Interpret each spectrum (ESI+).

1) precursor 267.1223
strong (>30%): 93.070 [C7H9+] 121.065 [C8H9O+]
medium (5-30%): 81.034 [C5H5O+] 83.049 [C5H7O+] 85.028 [C4H5O2+] 91.039 [C3H7O3+] 91.054 [C7H7+] 105.070 [C8H9+] 111.044 [C6H7O2+] 129.054 [C6H9O3+] 147.065 [C6H11O4+]
Call: Ion formula C14H19O5+; adduct and structure open. (p = 1.00). RT = 213 s

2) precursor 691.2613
strong (>30%): 691.257 [C33H41F2N4O8S+ (precursor)]
medium (5-30%): 484.138 [C26H24F2NO4S+] 512.168 513.174 514.182 523.160 611.368 660.242 [C32H38F2N4O7S+•] 673.247 [C33H39F2N4O7S+ loss of H2O]
weak (<5%): 81.034 93.070 95.051 [C3H8FO2+] 107.085 [C8H11+] 170.126 258.177 [C13H22F2N3+] 335.002 462.926 600.210 [C31H34F2N2O6S+•]
Call: Ion C33H41F2N4O8S+; neutral C33H40F2N4O8S, RDBE 15; structure open. RT = 211 s

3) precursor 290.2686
strong (>30%): 242.248 [C15H32NO+ loss of CH4O2] 290.269 [C16H36NO3+ (precursor)]
medium (5-30%): 74.060 [C3H8NO+] 88.076 [C4H10NO+] 118.086 [C5H12NO2+] 122.081 [C4H12NO3+]
weak (<5%): 71.086 [C5H11+] 272.259 [C16H34NO2+ loss of H2O]
Call: Tentative composition C16H36NO3+. (p = 0.50). RT = 212 s

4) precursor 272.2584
strong (>30%): 254.248 [C16H32NO+ loss of H2O] 272.260 [C16H34NO2+ (precursor)]
medium (5-30%): 86.060 [C4H8NO+] 100.076 [C5H10NO+]
Call: Likely formula C16H33NO2 ([M+H]+, ion C16H34NO2+). (p = 0.79). RT = 218 s.
Candidates for C16H33NO2 [M+H]+, with the chance of each: CCCCCCCCCCCCN1CCOC(O)C1 (in silico) 0.11 | none of these 0.89

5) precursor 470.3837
strong (>30%): 381.315 [C27H41O+ loss of H11NO4] 399.325 [C27H43O2+ loss of H9NO3] 417.336 [C27H45O3+ loss of 2 H2O + NH3]
medium (5-30%): 81.070 [C6H9+] 95.085 [C7H11+] 105.070 [C8H9+] 107.086 [C8H11+] 109.101 [C8H13+] 119.085 [C9H11+] 133.101 145.101 [C11H13+] 147.116 159.117 [C12H15+] 199.148 [C15H19+] 213.164 [C16H21+] 253.194 [C19H25+] 255.212 363.305
Call: Ion formula C27H52NO5+; adduct and structure open. Likely class: Steroids and steroid derivatives. (p = 1.00). RT = 211 s

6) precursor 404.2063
strong (>30%): 105.070 [C8H9+] 121.065 [C8H9O+]
medium (5-30%): 93.070 [C7H9+] 129.055 [C6H9O3+] 147.065 [C6H11O4+]
weak (<5%): 83.049 [C5H7O+]
Call: Likely formula C22H26O6 ([M+NH4]+, ion C22H30NO6+). (p = 0.97). RT = 213 s.
Candidates for C22H26O6 [M+NH4]+, with the chance of each: Cc1ccc(C2OC3COC(c4ccc(C)cc4)OC3C(C(O)CO)O2)cc1 0.29 | Cc1ccc(C2OCC(C(O)C(O)C3COC(c4ccc(C)cc4)O3)O2)cc1 0.09 | Cc1ccccc1C1OC2COC(c3ccccc3C)OC2C(C(O)CO)O1 0.04 | Cc1ccc(C2OCC(C3OC(c4ccc(C)cc4)OC3C(O)CO)O2)cc1 0.03 | none of these 0.55

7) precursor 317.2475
strong (>30%): 81.033 [C5H5O+] 81.070 [C6H9+] 93.070 [C7H9+] 95.049 [C6H7O+] 317.247 [C21H33O2+ (precursor)]
medium (5-30%): 79.054 [C6H7+] 91.054 [C7H7+] 95.085 [C7H11+] 105.069 [C8H9+] 107.085 [C8H11+] 109.101 [C8H13+] 119.085 [C9H11+] 121.065 [C8H9O+] 121.101 131.085 [C10H11+] 133.101 145.101 [C11H13+] 299.237 [C21H31O+ loss of H2O]
Call: Ion formula C21H33O2+; adduct and structure open. (p = 0.99). RT = 215 s.
Candidates for C21H32O2 [M+H]+, with the chance of each: CCCCCC(=O)C=CC=CCCCCCCCc1ccco1 (in silico) 0.11 | none of these 0.89

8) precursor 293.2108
strong (>30%): 79.054 [C6H7+] 107.085 [C8H11+] 275.200 [C18H27O2+ loss of H2O]
medium (5-30%): 81.070 [C6H9+] 91.054 [C7H7+] 93.070 [C7H9+] 95.085 [C7H11+] 97.101 [C7H13+] 105.070 [C8H9+] 119.085 [C9H11+] 125.096 [C8H13O+] 133.101 145.101 [C11H13+] 147.116 149.096 [C10H13O+] 189.112 257.189 [C18H25O+ loss of 2 H2O] 293.210 [C18H29O3+ (precursor)]
Call: Ion formula C18H29O3+; adduct and structure open. (p = 0.99). RT = 212 s

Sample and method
Listed for the study as a whole: Homo sapiens, Solanum lycopersicum
Acquired on: Q Exactive
Study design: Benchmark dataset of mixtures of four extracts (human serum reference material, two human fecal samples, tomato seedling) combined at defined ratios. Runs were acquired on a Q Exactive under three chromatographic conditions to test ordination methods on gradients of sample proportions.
Preparation in this study: Extraction in 70/30 MeOH/water, Oasis HLB SPE, resuspended with amitriptyline internal standard. UHPLC Kinetex C18 or C18 polar column, water/acetonitrile with formic acid, Q Exactive positive mode, data-dependent MS2.
Extract: 70/30 methanol/water, SPE
Group: mixture percent fecal 1_fecal 2_tomato_serum: 25_0_75_0
Method: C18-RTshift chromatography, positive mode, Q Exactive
Material: mixture of extracts
Data set: Gradient benchmark dataset for ordination methods (q-Orbitrap data only)
